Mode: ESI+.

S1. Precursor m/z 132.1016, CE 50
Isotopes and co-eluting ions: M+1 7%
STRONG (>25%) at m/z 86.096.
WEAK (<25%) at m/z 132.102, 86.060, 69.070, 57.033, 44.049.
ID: Level 3: C6H13NO2 | [M+H]+ | Leucine or isomer | CC(C)CC(N)C(=O)O The isomer Norleucine (CCCCC(N)C(=O)O) fits about as well. Observed at 8.1 min.
Peak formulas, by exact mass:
- 132.102 C6H14NO2+ (precursor)
- 86.096 C5H12N+ (CH2O2 lost)
- 69.070 C5H9+ (CH5NO2 lost)
- 44.049 C2H6N+ (C4H8O2 lost)

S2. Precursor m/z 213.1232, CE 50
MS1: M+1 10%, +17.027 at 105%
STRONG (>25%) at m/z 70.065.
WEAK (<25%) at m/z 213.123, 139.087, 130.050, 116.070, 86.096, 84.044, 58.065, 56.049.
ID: Ion formula C10H17N2O3+; adduct and structure open. Observed at 8.2 min.
Peak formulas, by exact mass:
- 213.123 C10H17N2O3+ (precursor)
- 139.087 C7H11N2O+ (C3H6O2 lost)
- 116.070 C5H10NO2+ (C5H7NO lost)
- 84.044 C4H6NO+ (C6H11NO2 lost)
- 70.065 C4H8N+ (C6H9NO3 lost)
- 58.065 C3H8N+ (C7H9NO3 lost)

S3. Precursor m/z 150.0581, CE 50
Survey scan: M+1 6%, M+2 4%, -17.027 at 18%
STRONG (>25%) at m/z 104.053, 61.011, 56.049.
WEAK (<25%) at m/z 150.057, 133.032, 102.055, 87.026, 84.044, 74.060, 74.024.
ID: [M+H]+, C5H11NO2S, CSCCC(N)C(=O)O, Methionine [level 2]. Observed at 8.2 min.
Peak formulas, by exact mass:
- 150.057 C5H12NO2S+ (precursor)
- 133.032 C5H9O2S+ (NH3 lost)
- 104.053 C4H10NS+ (CH2O2 lost)
- 102.055 C4H8NO2+ (CH4S lost)
- 87.026 C4H7S+ (CH5NO2 lost)
- 84.044 C4H6NO+ (CH6OS lost)
- 74.060 C3H8NO+ (C2H4OS lost)
- 74.024 C2H4NO2+ (C3H8S lost)
- 61.011 C2H5S+ (C3H7NO2 lost)
- 56.049 C3H6N+ (C2H6O2S lost)

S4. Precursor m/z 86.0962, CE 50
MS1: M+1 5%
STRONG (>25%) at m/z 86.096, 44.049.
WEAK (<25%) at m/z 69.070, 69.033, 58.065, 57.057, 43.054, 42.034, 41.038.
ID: Ion formula C5H12N+; adduct and structure open. Possibly formed in the source. Observed at 8.1 min.
Peak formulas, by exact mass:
- 86.096 C5H12N+ (precursor)
- 69.070 C5H9+ (NH3 lost)
- 44.049 C2H6N+ (C3H6 lost)
- 43.054 C3H7+ (C2H5N lost)
- 42.034 C2H4N+ (C3H8 lost)
- 41.038 C3H5+ (C2H7N lost)

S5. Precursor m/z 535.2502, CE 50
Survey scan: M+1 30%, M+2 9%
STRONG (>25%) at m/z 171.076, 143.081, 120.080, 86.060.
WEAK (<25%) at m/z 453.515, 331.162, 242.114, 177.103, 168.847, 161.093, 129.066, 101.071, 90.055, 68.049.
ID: Ion C24H35N6O8+, likely [M+H]+ of C24H34N6O8; structure open. Observed at 8.2 min.
Candidates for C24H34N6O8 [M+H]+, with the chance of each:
- CC(NC(=O)C(C)NC(=O)CNC(=O)C1CC(O)CN1C(=O)C(Cc1ccccc1)NC(=O)CN)C(=O)O (in silico) 19%
- not listed 81%
Peak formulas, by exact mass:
- 331.162 C15H25NO7+•
- 242.114 C10H16N3O4+
- 177.103 C10H13N2O+
- 171.076 C7H11N2O3+
- 143.081 C6H11N2O2+
- 129.066 C5H9N2O2+
- 120.080 C8H10N+
- 101.071 C4H9N2O+
- 90.055 C3H8NO2+
- 86.060 C4H8NO+
- 68.049 C4H6N+

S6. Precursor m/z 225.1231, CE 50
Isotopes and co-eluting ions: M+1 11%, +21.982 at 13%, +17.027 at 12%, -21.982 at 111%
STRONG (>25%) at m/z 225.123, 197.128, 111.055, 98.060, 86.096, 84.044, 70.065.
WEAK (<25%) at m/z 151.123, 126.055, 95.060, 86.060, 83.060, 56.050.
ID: Ion formula C11H17N2O3+; adduct and structure open. Class: Carboxylic acids and derivatives. Observed at 8.2 min.
Peak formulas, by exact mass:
- 225.123 C11H17N2O3+ (precursor)
- 197.128 C10H17N2O2+ (CO lost)
- 151.123 C9H15N2+ (C2H2O3 lost)
- 126.055 C6H8NO2+ (C5H9NO lost)
- 111.055 C5H7N2O+ (C6H10O2 lost)
- 98.060 C5H8NO+ (C6H9NO2 lost)
- 95.060 C5H7N2+ (C6H10O3 lost)
- 86.096 C5H12N+ (C6H5NO3 lost)
- 86.060 C4H8NO+ (C7H9NO2 lost)
- 84.044 C4H6NO+ (C7H11NO2 lost)
- 83.060 C4H7N2+ (C7H10O3 lost)
- 70.065 C4H8N+ (C7H9NO3 lost)
- 56.050 C3H6N+ (C8H11NO3 lost)

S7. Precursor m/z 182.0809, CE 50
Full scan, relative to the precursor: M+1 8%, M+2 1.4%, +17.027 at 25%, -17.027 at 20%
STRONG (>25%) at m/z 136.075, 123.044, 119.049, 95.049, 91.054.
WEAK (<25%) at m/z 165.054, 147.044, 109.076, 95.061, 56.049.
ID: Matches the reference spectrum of Tyrosine. Formula C9H11NO3, ion [M+H]+, structure NC(Cc1ccc(O)cc1)C(=O)O. Observed at 8.2 min.
Peak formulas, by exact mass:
- 165.054 C9H9O3+ (NH3 lost)
- 147.044 C9H7O2+ (H2O + NH3 lost)
- 136.075 C8H10NO+ (CH2O2 lost)
- 123.044 C7H7O2+ (C2H5NO lost)
- 119.049 C8H7O+ (CH5NO2 lost)
- 95.049 C6H7O+ (C3H5NO2 lost)
- 91.054 C7H7+ (C2H5NO3 lost)

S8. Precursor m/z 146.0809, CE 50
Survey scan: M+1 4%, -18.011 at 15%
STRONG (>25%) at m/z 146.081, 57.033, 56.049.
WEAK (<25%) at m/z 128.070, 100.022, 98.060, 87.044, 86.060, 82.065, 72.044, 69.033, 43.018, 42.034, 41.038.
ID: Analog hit: N,N-Bis(2-hydroxyethyl)formamide | O=CN(CCO)CCO | [M+H]+ | delta +12.0000 | +C. Ion C6H12NO3+, neutral C6H11NO3. The link is tentative. Observed at 8.2 min.
Peak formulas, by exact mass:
- 146.081 C6H12NO3+ (precursor)
- 82.065 C5H8N+ (CH2O2 + H2O lost)
- 72.044 C3H6NO+ (C3H6O2 lost)
- 57.033 C3H5O+ (C3H7NO2 lost)
- 56.049 C3H6N+ (C3H6O3 lost)
- 43.018 C2H3O+ (C4H9NO2 lost)
- 42.034 C2H4N+ (C4H8O3 lost)
- 41.038 C3H5+ (C3H7NO3 lost)

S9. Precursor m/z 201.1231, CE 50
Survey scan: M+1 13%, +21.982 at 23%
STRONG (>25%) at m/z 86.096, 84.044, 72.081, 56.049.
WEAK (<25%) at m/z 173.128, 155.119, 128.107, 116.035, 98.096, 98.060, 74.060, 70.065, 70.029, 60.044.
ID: Ion formula C9H17N2O3+; adduct and structure open. Observed at 8.2 min.
Peak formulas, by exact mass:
- 173.128 C8H17N2O2+ (CO lost)
- 128.107 C7H14NO+ (C2H3NO2 lost)
- 116.035 C4H6NO3+ (C5H11N lost)
- 98.096 C6H12N+ (C3H5NO3 lost)
- 98.060 C5H8NO+ (C4H9NO2 lost)
- 86.096 C5H12N+ (C4H5NO3 lost)
- 84.044 C4H6NO+ (C5H11NO2 lost)
- 74.060 C3H8NO+ (C6H9NO2 lost)
- 72.081 C4H10N+ (C5H7NO3 lost)
- 70.065 C4H8N+ (C5H9NO3 lost)
- 70.029 C3H4NO+ (C6H13NO2 lost)
- 60.044 C2H6NO+ (C7H11NO2 lost)
- 56.049 C3H6N+ (C6H11NO3 lost)

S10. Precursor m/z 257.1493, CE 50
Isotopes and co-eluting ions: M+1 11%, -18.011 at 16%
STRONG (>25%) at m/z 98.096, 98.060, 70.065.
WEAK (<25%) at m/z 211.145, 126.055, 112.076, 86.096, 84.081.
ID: Ion formula C12H21N2O4+; adduct and structure open. Observed at 8.1 min.
Candidates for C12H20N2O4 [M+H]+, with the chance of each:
- CCC(C)C(NC(=O)C1CCCN1C=O)C(=O)O (in silico) 6%
- CC(C)CC(NC(=O)C1CCCN1C=O)C(=O)O (in silico) 4%
- not listed 90%
Peak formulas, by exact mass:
- 126.055 C6H8NO2+ (C6H13NO2 lost)
- 98.096 C6H12N+ (C6H9NO4 lost)
- 98.060 C5H8NO+ (C7H13NO3 lost)
- 84.081 C5H10N+ (C7H11NO4 lost)
- 70.065 C4H8N+ (C8H13NO4 lost)

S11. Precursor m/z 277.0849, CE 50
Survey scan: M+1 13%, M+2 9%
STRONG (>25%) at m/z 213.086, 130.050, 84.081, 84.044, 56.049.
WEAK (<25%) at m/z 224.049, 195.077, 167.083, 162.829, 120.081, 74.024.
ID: Ion C10H17N2O5S+, likely [M+H]+ of C10H16N2O5S; structure open. Class: Carboxylic acids and derivatives. Observed at 8.2 min.
Peak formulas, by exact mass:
- 213.086 C9H13N2O4+ (CH4OS lost)
- 130.050 C5H8NO3+ (C5H9NO2S lost)
- 120.081 C8H10N+ (C2H7NO5S lost)
- 84.081 C5H10N+ (C5H7NO5S lost)
- 84.044 C4H6NO+ (C6H11NO4S lost)
- 74.024 C2H4NO2+
- 56.049 C3H6N+

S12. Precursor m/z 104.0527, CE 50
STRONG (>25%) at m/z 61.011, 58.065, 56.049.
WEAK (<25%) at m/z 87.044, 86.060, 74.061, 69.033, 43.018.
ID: Ion formula C4H10NS+; adduct and structure open. Possibly formed in the source. Observed at 8.2 min.
Peak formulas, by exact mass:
- 61.011 C2H5S+ (C2H5N lost)
- 58.065 C3H8N+ (CH2S lost)
- 56.049 C3H6N+ (CH4S lost)

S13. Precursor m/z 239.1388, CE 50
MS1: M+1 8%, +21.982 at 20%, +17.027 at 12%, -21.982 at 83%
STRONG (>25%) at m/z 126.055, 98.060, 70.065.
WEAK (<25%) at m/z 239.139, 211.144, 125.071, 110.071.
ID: Ion formula C12H19N2O3+; adduct and structure open. Observed at 8.2 min.
Candidates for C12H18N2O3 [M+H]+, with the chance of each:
- O=C1CCCN1CC(=O)N1CC(O)(C2CC2)C1 14%
- not listed 86%
Peak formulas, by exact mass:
- 239.139 C12H19N2O3+ (precursor)
- 211.144 C11H19N2O2+ (CO lost)
- 126.055 C6H8NO2+ (C6H11NO lost)
- 125.071 C6H9N2O+ (C6H10O2 lost)
- 98.060 C5H8NO+ (C7H11NO2 lost)
- 70.065 C4H8N+ (C8H11NO3 lost)

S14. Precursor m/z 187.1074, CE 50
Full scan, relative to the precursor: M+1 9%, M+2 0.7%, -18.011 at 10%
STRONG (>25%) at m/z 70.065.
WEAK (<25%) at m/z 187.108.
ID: Ion C8H15N2O3+, likely [M+H]+ of C8H14N2O3; structure open. Observed at 8.2 min.
Candidates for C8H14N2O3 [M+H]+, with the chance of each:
- Alanyl-proline, CC(N)C(=O)N1CCCC1C(=O)O 37%
- not listed 63%
Peak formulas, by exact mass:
- 187.108 C8H15N2O3+ (precursor)
- 70.065 C4H8N+ (C4H7NO3 lost)

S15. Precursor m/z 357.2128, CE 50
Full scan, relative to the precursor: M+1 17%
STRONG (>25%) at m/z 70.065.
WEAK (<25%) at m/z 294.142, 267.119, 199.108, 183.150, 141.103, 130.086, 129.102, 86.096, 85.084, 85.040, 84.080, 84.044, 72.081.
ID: Ion C16H29N4O5+, likely [M+H]+ of C16H28N4O5; structure open. Observed at 8.2 min.
Peak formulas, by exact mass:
- 183.150 C10H19N2O+ (C6H10N2O4 lost)
- 141.103 C7H13N2O+
- 130.086 C6H12NO2+
- 129.102 C6H13N2O+
- 86.096 C5H12N+
- 85.040 C3H5N2O+
- 84.080 C5H10N+
- 84.044 C4H6NO+
- 72.081 C4H10N+
- 70.065 C4H8N+

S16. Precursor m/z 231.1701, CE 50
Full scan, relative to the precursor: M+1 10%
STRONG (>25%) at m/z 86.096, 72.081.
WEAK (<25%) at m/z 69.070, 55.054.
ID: ValylIsoleucine, C11H22N2O3, [M+H]+, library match (level 2). SMILES CCC(C)C(NC(=O)C(N)C(C)C)C(=O)O No standard was run, so an isomer is possible. Observed at 8.2 min.
Peak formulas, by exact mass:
- 86.096 C5H12N+ (C6H11NO3 lost)
- 72.081 C4H10N+ (C7H13NO3 lost)
- 55.054 C4H7+ (C7H16N2O3 lost)

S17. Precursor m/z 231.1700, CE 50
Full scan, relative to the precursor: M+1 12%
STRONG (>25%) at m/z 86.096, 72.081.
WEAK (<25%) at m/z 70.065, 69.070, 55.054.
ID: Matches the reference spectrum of ValylIsoleucine. Formula C11H22N2O3, ion [M+H]+, structure CCC(C)C(NC(=O)C(N)C(C)C)C(=O)O. Stereochemistry is not determined. Observed at 8.1 min.
Peak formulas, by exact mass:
- 86.096 C5H12N+ (C6H11NO3 lost)
- 72.081 C4H10N+ (C7H13NO3 lost)
- 70.065 C4H8N+ (C7H15NO3 lost)
- 55.054 C4H7+ (C7H16N2O3 lost)

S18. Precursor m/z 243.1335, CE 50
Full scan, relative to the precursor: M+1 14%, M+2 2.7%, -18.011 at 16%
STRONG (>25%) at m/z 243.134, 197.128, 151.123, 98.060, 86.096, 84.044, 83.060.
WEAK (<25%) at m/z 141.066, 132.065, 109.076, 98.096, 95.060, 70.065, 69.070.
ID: Ion formula C11H19N2O4+; adduct and structure open. Possibly formed in the source. Observed at 8.1 min.
Peak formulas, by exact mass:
- 243.134 C11H19N2O4+ (precursor)
- 197.128 C10H17N2O2+ (CH2O2 lost)
- 151.123 C9H15N2+ (C2H4O4 lost)
- 141.066 C6H9N2O2+ (C5H10O2 lost)
- 132.065 C5H10NO3+ (C6H9NO lost)
- 109.076 C6H9N2+ (C5H10O4 lost)
- 98.096 C6H12N+ (C5H7NO4 lost)
- 98.060 C5H8NO+ (C6H11NO3 lost)
- 95.060 C5H7N2+ (C6H12O4 lost)
- 86.096 C5H12N+ (C6H7NO4 lost)
- 84.044 C4H6NO+ (C7H13NO3 lost)
- 83.060 C4H7N2+ (C7H12O4 lost)
- 70.065 C4H8N+ (C7H11NO4 lost)
- 69.070 C5H9+ (C6H10N2O4 lost)

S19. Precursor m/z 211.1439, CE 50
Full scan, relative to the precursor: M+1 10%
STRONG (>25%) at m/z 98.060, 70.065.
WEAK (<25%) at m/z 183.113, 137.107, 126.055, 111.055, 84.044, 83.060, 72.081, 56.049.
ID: Ion formula C11H19N2O2+; adduct and structure open. Observed at 8.2 min.
Peak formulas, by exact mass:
- 183.113 C9H15N2O2+ (C2H4 lost)
- 137.107 C8H13N2+ (C3H6O2 lost)
- 126.055 C6H8NO2+ (C5H11N lost)
- 111.055 C5H7N2O+ (C6H12O lost)
- 98.060 C5H8NO+ (C6H11NO lost)
- 84.044 C4H6NO+ (C7H13NO lost)
- 72.081 C4H10N+ (C7H9NO2 lost)
- 70.065 C4H8N+ (C7H11NO2 lost)

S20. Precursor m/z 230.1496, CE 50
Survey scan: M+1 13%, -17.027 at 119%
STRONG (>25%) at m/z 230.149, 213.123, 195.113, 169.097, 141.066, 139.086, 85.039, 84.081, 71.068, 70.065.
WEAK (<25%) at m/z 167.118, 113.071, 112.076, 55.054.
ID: Tentative composition C10H20N3O3+. Observed at 8.1 min.
Peak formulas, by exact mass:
- 230.149 C10H20N3O3+ (precursor)
- 213.123 C10H17N2O3+ (NH3 lost)
- 195.113 C10H15N2O2+ (H2O + NH3 lost)
- 169.097 C8H13N2O2+ (C2H7NO lost)
- 167.118 C9H15N2O+ (CH5NO2 lost)
- 141.066 C6H9N2O2+ (C4H11NO lost)
- 139.086 C7H11N2O+ (C3H9NO2 lost)
- 113.071 C5H9N2O+ (C5H11NO2 lost)
- 112.076 C6H10NO+ (C4H10N2O2 lost)
- 85.039 C3H5N2O+ (C7H15NO2 lost)
- 84.081 C5H10N+ (C5H10N2O3 lost)
- 70.065 C4H8N+ (C6H12N2O3 lost)
- 55.054 C4H7+ (C6H13N3O3 lost)

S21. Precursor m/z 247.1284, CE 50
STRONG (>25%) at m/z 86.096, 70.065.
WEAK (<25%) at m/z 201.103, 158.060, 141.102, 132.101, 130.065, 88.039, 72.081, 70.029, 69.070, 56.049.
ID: Ion C10H19N2O5+, likely [M+H]+ of C10H18N2O5; structure open. Observed at 8.1 min.
Candidates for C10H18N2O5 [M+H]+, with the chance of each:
- Ile-Asp, CCC(C)C(N)C(=O)NC(CC(=O)O)C(=O)O 10%
- Leu-Asp, CC(C)CC(N)C(=O)NC(CC(=O)O)C(=O)O 4%
- beta-Aspartylleucine, CC(C)CC(NC(=O)CC(N)C(=O)O)C(=O)O 4%
- not listed 82%
Peak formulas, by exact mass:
- 158.060 C10H8NO+ (H11NO4 lost)
- 141.102 C7H13N2O+ (C3H6O4 lost)
- 132.101 C6H14NO2+ (C4H5NO3 lost)
- 130.065 C9H8N+ (CH11NO5 lost)
- 88.039 C3H6NO2+ (C7H13NO3 lost)
- 86.096 C5H12N+ (C5H7NO5 lost)
- 72.081 C4H10N+ (C6H9NO5 lost)
- 70.065 C4H8N+ (C6H11NO5 lost)
- 70.029 C3H4NO+ (C7H15NO4 lost)

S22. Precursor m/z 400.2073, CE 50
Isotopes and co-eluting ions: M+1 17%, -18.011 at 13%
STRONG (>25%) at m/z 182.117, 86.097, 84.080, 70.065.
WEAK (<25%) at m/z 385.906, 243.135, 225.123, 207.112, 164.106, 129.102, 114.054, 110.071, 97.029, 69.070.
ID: Tentative composition C18H30N3O7+. This ion alone may not settle the call. Observed at 8.1 min.
Peak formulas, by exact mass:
- 243.135 C11H19N2O4+ (C7H11NO3 lost)
- 225.123 C11H17N2O3+ (C7H13NO4 lost)
- 207.112 C11H15N2O2+ (C7H15NO5 lost)
- 182.117 C10H16NO2+
- 164.106 C10H14NO+
- 129.102 C6H13N2O+
- 114.054 C5H8NO2+
- 110.071 C5H8N3+
- 97.029 C5H5O2+
- 86.097 C5H12N+
- 84.080 C5H10N+
- 70.065 C4H8N+
- 69.070 C5H9+

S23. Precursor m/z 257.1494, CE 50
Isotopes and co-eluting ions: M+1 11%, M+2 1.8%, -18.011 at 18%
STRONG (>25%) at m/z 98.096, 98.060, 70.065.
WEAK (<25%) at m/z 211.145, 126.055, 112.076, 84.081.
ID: Ion formula C12H21N2O4+; adduct and structure open. Class: Carboxylic acids and derivatives. Observed at 8.2 min.
Candidates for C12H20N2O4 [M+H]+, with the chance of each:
- CCC(C)C(NC(=O)C1CCCN1C=O)C(=O)O (in silico) 6%
- CC(C)CC(NC(=O)C1CCCN1C=O)C(=O)O (in silico) 4%
- not listed 90%
Peak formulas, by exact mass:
- 211.145 C11H19N2O2+ (CH2O2 lost)
- 126.055 C6H8NO2+ (C6H13NO2 lost)
- 98.096 C6H12N+ (C6H9NO4 lost)
- 98.060 C5H8NO+ (C7H13NO3 lost)
- 84.081 C5H10N+ (C7H11NO4 lost)
- 70.065 C4H8N+ (C8H13NO4 lost)

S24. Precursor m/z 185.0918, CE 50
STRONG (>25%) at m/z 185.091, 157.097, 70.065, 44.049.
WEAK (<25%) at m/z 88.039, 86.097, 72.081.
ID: Ion formula C8H13N2O3+; adduct and structure open. Observed at 8.1 min.
Peak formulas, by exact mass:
- 185.091 C8H13N2O3+ (precursor)
- 157.097 C7H13N2O2+ (CO lost)
- 88.039 C3H6NO2+ (C5H7NO lost)
- 86.097 C5H12N+ (C3HNO3 lost)
- 72.081 C4H10N+ (C4H3NO3 lost)
- 70.065 C4H8N+ (C4H5NO3 lost)
- 44.049 C2H6N+ (C6H7NO3 lost)

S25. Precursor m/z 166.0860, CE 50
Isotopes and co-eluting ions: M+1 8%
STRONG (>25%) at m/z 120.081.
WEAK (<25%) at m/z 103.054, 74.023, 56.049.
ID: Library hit: Phenylalanine; C9H11NO2; [M+H]+; NC(Cc1ccccc1)C(=O)O. Observed at 8.2 min.
Peak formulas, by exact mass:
- 120.081 C8H10N+ (CH2O2 lost)
- 103.054 C8H7+ (CH5NO2 lost)

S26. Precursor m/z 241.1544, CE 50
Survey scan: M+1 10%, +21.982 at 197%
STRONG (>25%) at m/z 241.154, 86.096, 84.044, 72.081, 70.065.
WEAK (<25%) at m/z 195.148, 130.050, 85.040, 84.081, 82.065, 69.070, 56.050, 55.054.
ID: Ion formula C12H21N2O3+; adduct and structure open. Observed at 8.2 min.
Peak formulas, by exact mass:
- 241.154 C12H21N2O3+ (precursor)
- 195.148 C11H19N2O+ (CH2O2 lost)
- 130.050 C5H8NO3+ (C7H13N lost)
- 86.096 C5H12N+ (C7H9NO3 lost)
- 85.040 C3H5N2O+ (C9H16O2 lost)
- 84.081 C5H10N+ (C7H11NO3 lost)
- 84.044 C4H6NO+ (C8H15NO2 lost)
- 82.065 C5H8N+ (C7H13NO3 lost)
- 72.081 C4H10N+ (C8H11NO3 lost)
- 70.065 C4H8N+ (C8H13NO3 lost)
- 69.070 C5H9+ (C7H12N2O3 lost)
- 56.050 C3H6N+ (C9H15NO3 lost)
- 55.054 C4H7+ (C8H14N2O3 lost)

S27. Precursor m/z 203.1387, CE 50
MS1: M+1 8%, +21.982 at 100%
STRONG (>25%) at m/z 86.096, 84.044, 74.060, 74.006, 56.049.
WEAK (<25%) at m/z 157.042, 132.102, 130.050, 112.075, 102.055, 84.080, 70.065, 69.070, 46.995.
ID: Ion C9H19N2O3+, likely [M+H]+ of C9H18N2O3; structure open. Class: Carboxylic acids and derivatives. Observed at 8.2 min.
Peak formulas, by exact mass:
- 132.102 C6H14NO2+ (C3H5NO lost)
- 130.050 C5H8NO3+ (C4H11N lost)
- 112.075 C6H10NO+ (C3H9NO2 lost)
- 102.055 C4H8NO2+ (C5H11NO lost)
- 86.096 C5H12N+ (C4H7NO3 lost)
- 84.080 C5H10N+ (C4H9NO3 lost)
- 84.044 C4H6NO+ (C5H13NO2 lost)
- 74.060 C3H8NO+ (C6H11NO2 lost)
- 70.065 C4H8N+ (C5H11NO3 lost)
- 69.070 C5H9+ (C4H10N2O3 lost)
- 56.049 C3H6N+ (C6H13NO3 lost)

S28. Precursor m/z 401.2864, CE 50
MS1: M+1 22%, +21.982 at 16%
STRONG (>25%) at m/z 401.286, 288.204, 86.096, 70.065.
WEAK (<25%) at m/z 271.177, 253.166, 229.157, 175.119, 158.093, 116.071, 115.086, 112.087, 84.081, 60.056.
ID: [M+H]+ of C18H36N6O4: isoleucylleucylarginine, CCC(C)C(N)C(=O)NC(CC(C)C)C(=O)NC(CCCN=C(N)N)C(=O)O, or an isomer much like it. Observed at 8.1 min.
Peak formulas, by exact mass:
- 401.286 C18H37N6O4+ (precursor)
- 271.177 C12H23N4O3+ (C6H14N2O lost)
- 253.166 C12H21N4O2+ (C6H16N2O2 lost)
- 175.119 C6H15N4O2+
- 116.071 C5H10NO2+
- 115.086 C5H11N2O+
- 112.087 C5H10N3+
- 86.096 C5H12N+
- 84.081 C5H10N+
- 70.065 C4H8N+

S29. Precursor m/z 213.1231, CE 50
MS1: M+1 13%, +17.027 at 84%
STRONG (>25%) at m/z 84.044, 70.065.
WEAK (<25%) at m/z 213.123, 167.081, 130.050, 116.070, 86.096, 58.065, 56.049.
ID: Ion formula C10H17N2O3+; adduct and structure open. Observed at 8.1 min.
Peak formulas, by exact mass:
- 213.123 C10H17N2O3+ (precursor)
- 130.050 C5H8NO3+ (C5H9N lost)
- 116.070 C5H10NO2+ (C5H7NO lost)
- 86.096 C5H12N+ (C5H5NO3 lost)
- 84.044 C4H6NO+ (C6H11NO2 lost)
- 70.065 C4H8N+ (C6H9NO3 lost)
- 58.065 C3H8N+ (C7H9NO3 lost)
- 56.049 C3H6N+ (C7H11NO3 lost)

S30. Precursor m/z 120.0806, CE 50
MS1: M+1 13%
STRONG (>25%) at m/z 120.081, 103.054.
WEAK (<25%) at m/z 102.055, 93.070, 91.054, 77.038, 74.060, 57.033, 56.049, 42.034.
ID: Ion formula C8H10N+; adduct and structure open. Possibly formed in the source. Observed at 8.2 min.
Peak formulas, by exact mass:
- 120.081 C8H10N+ (precursor)
- 103.054 C8H7+ (NH3 lost)
- 93.070 C7H9+ (HCN lost)
- 91.054 C7H7+ (CH3N lost)
- 77.038 C6H5+ (C2H5N lost)
- 56.049 C3H6N+ (C5H4 lost)

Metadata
Sample origin: Escherichia coli
Instrument: Thermo Orbitrap Exploris 240
Sample: dose: 4x MIC; time: 0 h; strain: clinical isolate; material: culture supernatant
Dataset: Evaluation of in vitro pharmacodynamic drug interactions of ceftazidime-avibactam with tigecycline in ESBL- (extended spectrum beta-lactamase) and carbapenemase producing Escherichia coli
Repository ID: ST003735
